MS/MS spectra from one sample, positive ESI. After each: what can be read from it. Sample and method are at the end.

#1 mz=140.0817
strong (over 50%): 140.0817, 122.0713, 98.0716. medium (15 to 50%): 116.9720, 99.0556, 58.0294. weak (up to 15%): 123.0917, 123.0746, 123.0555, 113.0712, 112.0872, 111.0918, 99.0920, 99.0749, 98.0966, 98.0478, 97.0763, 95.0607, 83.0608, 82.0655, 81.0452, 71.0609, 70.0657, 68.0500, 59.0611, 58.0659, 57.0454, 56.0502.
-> Likely formula C6H9N3O ([M+H]+, ion C6H10N3O+). Confidence 0.85. Retention time: 10.8 min.
Peak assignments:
m/z 56.0502 C3H6N+ loss of C3H4N2O
m/z 57.0454 C2H5N2+ loss of C4H5NO
m/z 58.0294 C2H4NO+ loss of C4H6N2
m/z 70.0657 C4H8N+ loss of C2H2N2O
m/z 71.0609 C3H7N2+ loss of C3H3NO
m/z 81.0452 C4H5N2+ loss of C2H5NO
m/z 82.0655 C5H8N+ loss of CH2N2O
m/z 95.0607 C5H7N2+ loss of CH3NO
m/z 97.0763 C5H9N2+ loss of HNCO
m/z 98.0716 C4H8N3+ loss of C2H2O
m/z 99.0556 C4H7N2O+ loss of C2H3N
m/z 112.0872 C5H10N3+ loss of CO
m/z 122.0713 C6H8N3+ loss of H2O
m/z 140.0817 C6H10N3O+ (precursor)

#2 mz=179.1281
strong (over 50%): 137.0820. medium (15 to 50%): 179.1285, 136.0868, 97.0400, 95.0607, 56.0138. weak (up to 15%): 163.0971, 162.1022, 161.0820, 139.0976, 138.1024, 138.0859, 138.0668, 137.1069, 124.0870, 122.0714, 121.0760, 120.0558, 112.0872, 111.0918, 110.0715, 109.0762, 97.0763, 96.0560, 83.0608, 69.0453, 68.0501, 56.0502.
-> Ion formula C9H15N4+; adduct and structure open. Confidence 1.00. Retention time: 10.9 min.
Peak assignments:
m/z 95.0607 C5H7N2+ loss of C4H8N2
m/z 96.0560 C4H6N3+ loss of C5H9N
m/z 97.0763 C5H9N2+ loss of C4H6N2
m/z 110.0715 C5H8N3+ loss of C4H7N
m/z 112.0872 C5H10N3+ loss of C4H5N
m/z 120.0558 C6H6N3+ loss of C3H9N
m/z 122.0714 C6H8N3+ loss of C3H7N
m/z 136.0868 C7H10N3+ loss of C2H5N
m/z 137.0820 C6H9N4+ loss of C3H6
m/z 138.1024 C7H12N3+ loss of C2H3N
m/z 162.1022 C9H12N3+ loss of NH3
m/z 179.1285 C9H15N4+ (precursor)

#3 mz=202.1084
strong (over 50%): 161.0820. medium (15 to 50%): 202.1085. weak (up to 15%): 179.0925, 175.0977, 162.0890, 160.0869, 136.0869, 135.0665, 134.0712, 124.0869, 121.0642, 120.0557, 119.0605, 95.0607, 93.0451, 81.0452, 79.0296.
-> Ion formula C10H12N5+; adduct and structure open. Confidence 0.99. Retention time: 10.9 min.
Peak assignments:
m/z 79.0296 C4H3N2+ loss of C6H9N3
m/z 93.0451 C5H5N2+ loss of C5H7N3
m/z 120.0557 C6H6N3+ loss of C4H6N2
m/z 134.0712 C7H8N3+ loss of C3H4N2
m/z 160.0869 C9H10N3+ loss of CH2N2
m/z 161.0820 C8H9N4+ loss of C2H3N
m/z 175.0977 C9H11N4+ loss of HCN
m/z 202.1085 C10H12N5+ (precursor)

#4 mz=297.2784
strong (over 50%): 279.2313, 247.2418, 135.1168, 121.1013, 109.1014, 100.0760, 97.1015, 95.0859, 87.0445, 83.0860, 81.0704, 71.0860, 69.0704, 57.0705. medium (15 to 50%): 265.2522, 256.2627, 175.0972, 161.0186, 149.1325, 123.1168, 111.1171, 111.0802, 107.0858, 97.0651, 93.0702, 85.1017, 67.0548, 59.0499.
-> Ion formula C19H37O2+; adduct and structure open. Confidence 1.00. Retention time: 10.9 min.
Peak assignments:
m/z 57.0705 C4H9+
m/z 59.0499 C3H7O+
m/z 67.0548 C5H7+
m/z 69.0704 C5H9+
m/z 71.0860 C5H11+
m/z 81.0704 C6H9+
m/z 83.0860 C6H11+
m/z 85.1017 C6H13+
m/z 87.0445 C4H7O2+
m/z 93.0702 C7H9+
m/z 95.0859 C7H11+
m/z 97.0651 C6H9O+
m/z 97.1015 C7H13+
m/z 107.0858 C8H11+ loss of C11H26O2
m/z 109.1014 C8H13+ loss of C11H24O2
m/z 111.0802 C7H11O+ loss of C12H26O
m/z 111.1171 C8H15+ loss of C11H22O2
m/z 121.1013 C9H13+ loss of C10H24O2
m/z 123.1168 C9H15+ loss of C10H22O2
m/z 135.1168 C10H15+ loss of C9H22O2
m/z 149.1325 C11H17+ loss of C8H20O2
m/z 247.2418 C18H31+ loss of CH6O2
m/z 265.2522 C18H33O+ loss of CH4O

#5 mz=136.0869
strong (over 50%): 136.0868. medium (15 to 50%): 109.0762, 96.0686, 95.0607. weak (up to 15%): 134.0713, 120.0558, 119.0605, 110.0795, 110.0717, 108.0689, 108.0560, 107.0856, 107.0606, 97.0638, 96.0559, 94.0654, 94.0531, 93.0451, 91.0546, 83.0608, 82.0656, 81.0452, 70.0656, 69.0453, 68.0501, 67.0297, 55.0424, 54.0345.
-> Ion formula C7H10N3+; adduct and structure open. Confidence 1.00. Retention time: 10.9 min.
Peak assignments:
m/z 54.0345 C3H4N+ loss of C4H6N2
m/z 67.0297 C3H3N2+ loss of C4H7N
m/z 68.0501 C4H6N+ loss of C3H4N2
m/z 69.0453 C3H5N2+ loss of C4H5N
m/z 70.0656 C4H8N+ loss of C3H2N2
m/z 81.0452 C4H5N2+ loss of C3H5N
m/z 82.0656 C5H8N+ loss of C2H2N2
m/z 83.0608 C4H7N2+ loss of C3H3N
m/z 93.0451 C5H5N2+ loss of C2H5N
m/z 94.0531 C5H6N2+•
m/z 94.0654 C6H8N+ loss of CH2N2
m/z 95.0607 C5H7N2+ loss of C2H3N
m/z 96.0559 C4H6N3+ loss of C3H4
m/z 107.0606 C6H7N2+ loss of CH3N
m/z 108.0560 C5H6N3+ loss of C2H4
m/z 109.0762 C6H9N2+ loss of HCN
m/z 110.0717 C5H8N3+ loss of C2H2
m/z 119.0605 C7H7N2+ loss of NH3
m/z 120.0558 C6H6N3+ loss of CH4
m/z 136.0868 C7H10N3+ (precursor)

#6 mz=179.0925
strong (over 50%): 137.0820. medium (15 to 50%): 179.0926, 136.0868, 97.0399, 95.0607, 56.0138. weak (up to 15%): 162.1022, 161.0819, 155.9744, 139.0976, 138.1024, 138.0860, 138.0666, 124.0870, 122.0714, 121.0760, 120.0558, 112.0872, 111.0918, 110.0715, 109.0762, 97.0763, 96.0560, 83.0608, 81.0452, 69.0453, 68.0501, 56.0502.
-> Ion formula C8H11N4O+; adduct and structure open. Confidence 0.97. Retention time: 10.9 min.
Peak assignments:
m/z 56.0138 C2H2NO+ loss of C6H9N3
m/z 95.0607 C5H7N2+ loss of C3H4N2O
m/z 96.0560 C4H6N3+ loss of C4H5NO
m/z 97.0399 C4H5N2O+ loss of C4H6N2
m/z 97.0763 C5H9N2+ loss of C3H2N2O
m/z 110.0715 C5H8N3+ loss of C3H3NO
m/z 112.0872 C5H10N3+ loss of C3HNO
m/z 120.0558 C6H6N3+ loss of C2H5NO
m/z 122.0714 C6H8N3+ loss of C2H3NO
m/z 136.0868 C7H10N3+ loss of HNCO
m/z 137.0820 C6H9N4+ loss of C2H2O
m/z 138.0666 C6H8N3O+ loss of C2H3N
m/z 161.0819 C8H9N4+ loss of H2O
m/z 179.0926 C8H11N4O+ (precursor)

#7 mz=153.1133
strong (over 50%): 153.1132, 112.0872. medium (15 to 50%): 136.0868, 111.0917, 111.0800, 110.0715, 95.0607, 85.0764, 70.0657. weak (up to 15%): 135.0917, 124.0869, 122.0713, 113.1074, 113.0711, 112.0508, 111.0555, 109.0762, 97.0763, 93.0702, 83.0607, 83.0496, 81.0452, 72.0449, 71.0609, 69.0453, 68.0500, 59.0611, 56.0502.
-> Ion formula C7H13N4+; adduct and structure open. Confidence 1.00. Retention time: 11.0 min.
Peak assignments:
m/z 56.0502 C3H6N+ loss of C4H7N3
m/z 59.0611 C2H7N2+ loss of C5H6N2
m/z 68.0500 C4H6N+ loss of C3H7N3
m/z 69.0453 C3H5N2+ loss of C4H8N2
m/z 70.0657 C4H8N+ loss of C3H5N3
m/z 71.0609 C3H7N2+ loss of C4H6N2
m/z 81.0452 C4H5N2+ loss of C3H8N2
m/z 83.0607 C4H7N2+ loss of C3H6N2
m/z 85.0764 C4H9N2+ loss of C3H4N2
m/z 95.0607 C5H7N2+ loss of C2H6N2
m/z 97.0763 C5H9N2+ loss of C2H4N2
m/z 109.0762 C6H9N2+ loss of CH4N2
m/z 110.0715 C5H8N3+ loss of C2H5N
m/z 111.0917 C6H11N2+ loss of CH2N2
m/z 112.0872 C5H10N3+ loss of C2H3N
m/z 113.1074 C6H13N2+ loss of CN2
m/z 122.0713 C6H8N3+ loss of CH5N
m/z 124.0869 C6H10N3+ loss of CH3N
m/z 136.0868 C7H10N3+ loss of NH3
m/z 153.1132 C7H13N4+ (precursor)

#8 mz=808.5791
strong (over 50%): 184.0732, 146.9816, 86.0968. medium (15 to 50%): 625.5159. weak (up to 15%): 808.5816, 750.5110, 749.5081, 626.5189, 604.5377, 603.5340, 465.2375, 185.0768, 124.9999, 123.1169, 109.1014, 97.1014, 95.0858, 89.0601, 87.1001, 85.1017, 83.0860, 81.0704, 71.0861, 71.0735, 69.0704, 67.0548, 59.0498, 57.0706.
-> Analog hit: PC 34:1 | [M+Na]+ | delta +26.0157 | +C2H2. Ion C44H84NNaO8P+, neutral C44H84NO8P. The link is tentative. Retention time: 11.0 min.
Peak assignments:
m/z 71.0861 C5H11+
m/z 81.0704 C6H9+
m/z 83.0860 C6H11+
m/z 86.0968 C5H12N+
m/z 95.0858 C7H11+
m/z 97.1014 C7H13+
m/z 109.1014 C8H13+
m/z 123.1169 C9H15+
m/z 146.9816 C2H5NaO4P+
m/z 749.5081 C41H75NaO8P+ loss of C3H9N
m/z 808.5816 C44H84NNaO8P+ (precursor)

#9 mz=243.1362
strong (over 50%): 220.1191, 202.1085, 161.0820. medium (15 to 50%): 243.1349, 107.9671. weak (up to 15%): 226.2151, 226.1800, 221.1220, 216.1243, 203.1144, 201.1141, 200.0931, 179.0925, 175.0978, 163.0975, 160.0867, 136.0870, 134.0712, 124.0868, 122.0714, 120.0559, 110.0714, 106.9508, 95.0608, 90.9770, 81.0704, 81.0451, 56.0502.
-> Ion formula C12H15N6+; adduct and structure open. Another ion of the same compound would help confirm this. Confidence 0.95. Retention time: 11.1 min.
Peak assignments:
m/z 56.0502 C3H6N+ loss of C9H9N5
m/z 81.0451 C4H5N2+ loss of C8H10N4
m/z 81.0704 C6H9+ loss of C6H6N6
m/z 95.0608 C5H7N2+ loss of C7H8N4
m/z 110.0714 C5H8N3+ loss of C7H7N3
m/z 120.0559 C6H6N3+ loss of C6H9N3
m/z 122.0714 C6H8N3+ loss of C6H7N3
m/z 124.0868 C6H10N3+ loss of C6H5N3
m/z 134.0712 C7H8N3+ loss of C5H7N3
m/z 136.0870 C7H10N3+ loss of C5H5N3
m/z 160.0867 C9H10N3+ loss of C3H5N3
m/z 161.0820 C8H9N4+ loss of C4H6N2
m/z 163.0975 C8H11N4+ loss of C4H4N2
m/z 175.0978 C9H11N4+ loss of C3H4N2
m/z 200.0931 C10H10N5+ loss of C2H5N
m/z 201.1141 C11H13N4+ loss of CH2N2
m/z 202.1085 C10H12N5+ loss of C2H3N
m/z 216.1243 C11H14N5+ loss of HCN
m/z 243.1349 C12H15N6+ (precursor)

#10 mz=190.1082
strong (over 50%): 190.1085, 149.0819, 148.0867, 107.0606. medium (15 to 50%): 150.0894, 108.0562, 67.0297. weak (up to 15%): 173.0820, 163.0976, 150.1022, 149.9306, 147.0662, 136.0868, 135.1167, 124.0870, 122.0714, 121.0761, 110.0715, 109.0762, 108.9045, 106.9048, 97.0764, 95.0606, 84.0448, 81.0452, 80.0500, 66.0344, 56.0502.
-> Ion formula C9H12N5+; adduct and structure open. Confidence 0.99. Retention time: 11.2 min.
Peak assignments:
m/z 56.0502 C3H6N+ loss of C6H6N4
m/z 66.0344 C4H4N+ loss of C5H8N4
m/z 67.0297 C3H3N2+ loss of C6H9N3
m/z 80.0500 C5H6N+ loss of C4H6N4
m/z 81.0452 C4H5N2+ loss of C5H7N3
m/z 95.0606 C5H7N2+ loss of C4H5N3
m/z 97.0764 C5H9N2+ loss of C4H3N3
m/z 107.0606 C6H7N2+ loss of C3H5N3
m/z 108.0562 C5H6N3+ loss of C4H6N2
m/z 109.0762 C6H9N2+ loss of C3H3N3
m/z 110.0715 C5H8N3+ loss of C4H4N2
m/z 121.0761 C7H9N2+ loss of C2H3N3
m/z 122.0714 C6H8N3+ loss of C3H4N2
m/z 124.0870 C6H10N3+ loss of C3H2N2
m/z 136.0868 C7H10N3+ loss of C2H2N2
m/z 147.0662 C7H7N4+ loss of C2H5N
m/z 148.0867 C8H10N3+ loss of CH2N2
m/z 149.0819 C7H9N4+ loss of C2H3N
m/z 150.0894 C7H10N4+•
m/z 150.1022 C8H12N3+ loss of CN2
m/z 163.0976 C8H11N4+ loss of HCN
m/z 173.0820 C9H9N4+ loss of NH3
m/z 190.1085 C9H12N5+ (precursor)

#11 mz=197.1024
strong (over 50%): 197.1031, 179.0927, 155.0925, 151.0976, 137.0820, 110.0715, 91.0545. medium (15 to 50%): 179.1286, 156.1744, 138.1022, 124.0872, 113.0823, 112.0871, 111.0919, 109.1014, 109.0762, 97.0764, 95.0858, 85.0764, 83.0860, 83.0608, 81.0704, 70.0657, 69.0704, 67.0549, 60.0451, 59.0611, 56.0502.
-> Ion formula C8H13N4O2+; adduct and structure open. Confidence 0.97. Retention time: 11.2 min.
Peak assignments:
m/z 56.0502 C3H6N+ loss of C5H7N3O2
m/z 59.0611 C2H7N2+ loss of C6H6N2O2
m/z 60.0451 C2H6NO+ loss of C6H7N3O
m/z 67.0549 C5H7+ loss of C3H6N4O2
m/z 69.0704 C5H9+ loss of C3H4N4O2
m/z 70.0657 C4H8N+ loss of C4H5N3O2
m/z 81.0704 C6H9+ loss of C2H4N4O2
m/z 83.0608 C4H7N2+ loss of C4H6N2O2
m/z 83.0860 C6H11+ loss of C2H2N4O2
m/z 85.0764 C4H9N2+ loss of C4H4N2O2
m/z 97.0764 C5H9N2+ loss of C3H4N2O2
m/z 109.0762 C6H9N2+ loss of C2H4N2O2
m/z 110.0715 C5H8N3+ loss of C3H5NO2
m/z 111.0919 C6H11N2+ loss of C2H2N2O2
m/z 112.0871 C5H10N3+ loss of C3H3NO2
m/z 113.0823 C4H9N4+ loss of C4H4O2
m/z 124.0872 C6H10N3+ loss of C2H3NO2
m/z 137.0820 C6H9N4+ loss of C2H4O2
m/z 138.1022 C7H12N3+ loss of CHNO2
m/z 151.0976 C7H11N4+ loss of CH2O2
m/z 155.0925 C6H11N4O+ loss of C2H2O
m/z 179.0927 C8H11N4O+ loss of H2O
m/z 197.1031 C8H13N4O2+ (precursor)

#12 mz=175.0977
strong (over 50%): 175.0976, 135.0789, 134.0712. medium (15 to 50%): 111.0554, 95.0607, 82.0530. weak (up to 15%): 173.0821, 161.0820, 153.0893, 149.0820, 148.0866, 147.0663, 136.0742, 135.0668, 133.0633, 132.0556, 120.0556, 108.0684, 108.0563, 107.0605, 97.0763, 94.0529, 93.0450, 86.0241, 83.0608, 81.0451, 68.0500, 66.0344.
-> Ion formula C9H11N4+; adduct and structure open. Confidence 0.99. Retention time: 11.2 min.
Peak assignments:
m/z 68.0500 C4H6N+ loss of C5H5N3
m/z 83.0608 C4H7N2+ loss of C5H4N2
m/z 93.0450 C5H5N2+ loss of C4H6N2
m/z 94.0529 C5H6N2+•
m/z 95.0607 C5H7N2+ loss of C4H4N2
m/z 107.0605 C6H7N2+ loss of C3H4N2
m/z 120.0556 C6H6N3+ loss of C3H5N
m/z 134.0712 C7H8N3+ loss of C2H3N
m/z 135.0668 C6H7N4+ loss of C3H4
m/z 135.0789 C7H9N3+•
m/z 136.0742 C6H8N4+•
m/z 147.0663 C7H7N4+ loss of C2H4
m/z 148.0866 C8H10N3+ loss of HCN
m/z 149.0820 C7H9N4+ loss of C2H2
m/z 161.0820 C8H9N4+ loss of CH2
m/z 175.0976 C9H11N4+ (precursor)

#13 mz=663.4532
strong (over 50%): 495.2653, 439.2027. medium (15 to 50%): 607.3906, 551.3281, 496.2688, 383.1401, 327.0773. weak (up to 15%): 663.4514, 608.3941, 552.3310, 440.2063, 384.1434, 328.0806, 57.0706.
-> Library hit: Tris(2,4-di-tert-butylphenyl)phosphate; C42H63O4P; [M+H]+; O(c1ccc(C(C)(C)C)cc1C(C)(C)C)P(=O)(Oc1ccc(C(C)(C)C)cc1C(C)(C)C)Oc1ccc(C(C)(C)C)cc1C(C)(C)C. Retention time: 11.2 min.
Peak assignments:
m/z 327.0773 C18H16O4P+
m/z 383.1401 C22H24O4P+
m/z 439.2027 C26H32O4P+
m/z 495.2653 C30H40O4P+ loss of C12H24
m/z 551.3281 C34H48O4P+ loss of C8H16
m/z 607.3906 C38H56O4P+ loss of C4H8
m/z 663.4514 C42H64O4P+ (precursor)

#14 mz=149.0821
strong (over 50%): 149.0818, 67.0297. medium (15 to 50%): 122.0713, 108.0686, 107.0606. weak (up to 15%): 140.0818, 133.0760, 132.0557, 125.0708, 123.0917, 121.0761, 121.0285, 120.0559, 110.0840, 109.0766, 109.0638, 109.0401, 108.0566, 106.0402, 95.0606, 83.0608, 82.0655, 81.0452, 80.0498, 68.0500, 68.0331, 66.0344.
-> Ion formula C7H9N4+; adduct and structure open. Confidence 1.00. Retention time: 11.3 min.
Peak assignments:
m/z 66.0344 C4H4N+ loss of C3H5N3
m/z 67.0297 C3H3N2+ loss of C4H6N2
m/z 68.0500 C4H6N+ loss of C3H3N3
m/z 81.0452 C4H5N2+ loss of C3H4N2
m/z 95.0606 C5H7N2+ loss of C2H2N2
m/z 107.0606 C6H7N2+ loss of CH2N2
m/z 108.0566 C5H6N3+ loss of C2H3N
m/z 108.0686 C6H8N2+•
m/z 109.0766 C6H9N2+ loss of CN2
m/z 122.0713 C6H8N3+ loss of HCN
m/z 149.0818 C7H9N4+ (precursor)

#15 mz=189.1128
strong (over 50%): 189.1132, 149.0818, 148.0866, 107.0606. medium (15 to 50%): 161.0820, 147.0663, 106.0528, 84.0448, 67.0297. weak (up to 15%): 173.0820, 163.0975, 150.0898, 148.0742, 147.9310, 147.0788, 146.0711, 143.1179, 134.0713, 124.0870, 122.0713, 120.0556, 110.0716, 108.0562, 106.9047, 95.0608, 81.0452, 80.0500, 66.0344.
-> Ion formula C10H13N4+; adduct and structure open. Confidence 0.97. Retention time: 11.6 min.
Peak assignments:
m/z 66.0344 C4H4N+ loss of C6H9N3
m/z 67.0297 C3H3N2+ loss of C7H10N2
m/z 80.0500 C5H6N+ loss of C5H7N3
m/z 81.0452 C4H5N2+ loss of C6H8N2
m/z 95.0608 C5H7N2+ loss of C5H6N2
m/z 106.0528 C6H6N2+•
m/z 107.0606 C6H7N2+ loss of C4H6N2
m/z 108.0562 C5H6N3+ loss of C5H7N
m/z 110.0716 C5H8N3+ loss of C5H5N
m/z 120.0556 C6H6N3+ loss of C4H7N
m/z 122.0713 C6H8N3+ loss of C4H5N
m/z 124.0870 C6H10N3+ loss of C4H3N
m/z 134.0713 C7H8N3+ loss of C3H5N
m/z 146.0711 C8H8N3+ loss of C2H5N
m/z 147.0663 C7H7N4+ loss of C3H6
m/z 147.0788 C8H9N3+•
m/z 148.0742 C7H8N4+•
m/z 148.0866 C8H10N3+ loss of C2H3N
m/z 149.0818 C7H9N4+ loss of C3H4
m/z 150.0898 C7H10N4+•
m/z 161.0820 C8H9N4+ loss of C2H4
m/z 163.0975 C8H11N4+ loss of C2H2
m/z 173.0820 C9H9N4+ loss of CH4
m/z 189.1132 C10H13N4+ (precursor)

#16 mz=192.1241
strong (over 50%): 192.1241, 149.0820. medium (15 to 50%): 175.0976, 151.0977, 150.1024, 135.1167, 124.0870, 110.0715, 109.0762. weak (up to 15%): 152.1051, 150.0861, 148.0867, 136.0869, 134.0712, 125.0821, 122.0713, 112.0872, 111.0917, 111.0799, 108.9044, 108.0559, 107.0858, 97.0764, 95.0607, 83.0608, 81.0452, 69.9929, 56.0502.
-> Ion formula C9H14N5+; adduct and structure open. Confidence 0.98. Retention time: 11.8 min.
Peak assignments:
m/z 56.0502 C3H6N+ loss of C6H8N4
m/z 81.0452 C4H5N2+ loss of C5H9N3
m/z 83.0608 C4H7N2+ loss of C5H7N3
m/z 95.0607 C5H7N2+ loss of C4H7N3
m/z 97.0764 C5H9N2+ loss of C4H5N3
m/z 108.0559 C5H6N3+ loss of C4H8N2
m/z 109.0762 C6H9N2+ loss of C3H5N3
m/z 110.0715 C5H8N3+ loss of C4H6N2
m/z 111.0917 C6H11N2+ loss of C3H3N3
m/z 112.0872 C5H10N3+ loss of C4H4N2
m/z 122.0713 C6H8N3+ loss of C3H6N2
m/z 124.0870 C6H10N3+ loss of C3H4N2
m/z 125.0821 C5H9N4+ loss of C4H5N
m/z 134.0712 C7H8N3+ loss of C2H6N2
m/z 136.0869 C7H10N3+ loss of C2H4N2
m/z 148.0867 C8H10N3+ loss of CH4N2
m/z 149.0820 C7H9N4+ loss of C2H5N
m/z 150.1024 C8H12N3+ loss of CH2N2
m/z 151.0977 C7H11N4+ loss of C2H3N
m/z 175.0976 C9H11N4+ loss of NH3
m/z 192.1241 C9H14N5+ (precursor)

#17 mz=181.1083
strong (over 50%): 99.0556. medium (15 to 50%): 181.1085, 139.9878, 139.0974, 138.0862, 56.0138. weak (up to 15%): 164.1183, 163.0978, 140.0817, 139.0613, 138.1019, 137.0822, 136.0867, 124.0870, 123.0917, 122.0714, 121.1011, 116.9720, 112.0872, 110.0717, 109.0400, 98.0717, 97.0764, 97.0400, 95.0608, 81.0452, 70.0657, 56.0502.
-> Best ion formula, uncertain: C8H13N4O+. Confidence 0.69. Retention time: 11.9 min.
Peak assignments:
m/z 56.0138 C2H2NO+ loss of C6H11N3
m/z 56.0502 C3H6N+ loss of C5H7N3O
m/z 70.0657 C4H8N+ loss of C4H5N3O
m/z 81.0452 C4H5N2+ loss of C4H8N2O
m/z 95.0608 C5H7N2+ loss of C3H6N2O
m/z 97.0400 C4H5N2O+ loss of C4H8N2
m/z 97.0764 C5H9N2+ loss of C3H4N2O
m/z 98.0717 C4H8N3+ loss of C4H5NO
m/z 99.0556 C4H7N2O+ loss of C4H6N2
m/z 109.0400 C5H5N2O+ loss of C3H8N2
m/z 110.0717 C5H8N3+ loss of C3H5NO
m/z 112.0872 C5H10N3+ loss of C3H3NO
m/z 122.0714 C6H8N3+ loss of C2H5NO
m/z 123.0917 C7H11N2+ loss of CH2N2O
m/z 124.0870 C6H10N3+ loss of C2H3NO
m/z 136.0867 C7H10N3+ loss of CH3NO
m/z 137.0822 C6H9N4+ loss of C2H4O
m/z 138.1019 C7H12N3+ loss of HNCO
m/z 139.0613 C5H7N4O+ loss of C3H6
m/z 139.0974 C6H11N4+ loss of C2H2O
m/z 140.0817 C6H10N3O+ loss of C2H3N
m/z 163.0978 C8H11N4+ loss of H2O
m/z 181.1085 C8H13N4O+ (precursor)

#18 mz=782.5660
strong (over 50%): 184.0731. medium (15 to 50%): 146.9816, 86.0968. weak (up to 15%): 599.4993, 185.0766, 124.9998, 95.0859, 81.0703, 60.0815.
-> Ion formula C42H82NNaO8P+; adduct and structure open. Class: Glycerophospholipids. Confidence 0.95. Retention time: 12.1 min.
Peak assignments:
m/z 86.0968 C5H12N+
m/z 146.9816 C2H5NaO4P+

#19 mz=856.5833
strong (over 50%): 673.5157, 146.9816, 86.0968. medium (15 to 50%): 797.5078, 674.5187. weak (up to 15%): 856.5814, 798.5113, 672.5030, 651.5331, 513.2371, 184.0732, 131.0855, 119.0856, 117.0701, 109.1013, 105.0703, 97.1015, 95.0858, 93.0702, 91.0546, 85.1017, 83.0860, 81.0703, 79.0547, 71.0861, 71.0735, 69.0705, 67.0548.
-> Likely formula C48H84NO8P ([M+Na]+, ion C48H84NNaO8P+). Class: Glycerophospholipids. Confidence 0.90. Retention time: 12.1 min.
Peak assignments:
m/z 67.0548 C5H7+
m/z 71.0861 C5H11+
m/z 79.0547 C6H7+
m/z 81.0703 C6H9+
m/z 85.1017 C6H13+
m/z 86.0968 C5H12N+
m/z 91.0546 C7H7+
m/z 93.0702 C7H9+
m/z 95.0858 C7H11+
m/z 146.9816 C2H5NaO4P+
m/z 797.5078 C45H75NaO8P+ loss of C3H9N
m/z 856.5814 C48H84NNaO8P+ (precursor)

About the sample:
Mass spectrometer: Q Exactive
Preparation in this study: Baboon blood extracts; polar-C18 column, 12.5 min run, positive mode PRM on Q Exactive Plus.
Run type: standard
Method: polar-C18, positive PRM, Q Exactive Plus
Study: Massive UTEP BB Pos PRM 04192019
MassIVE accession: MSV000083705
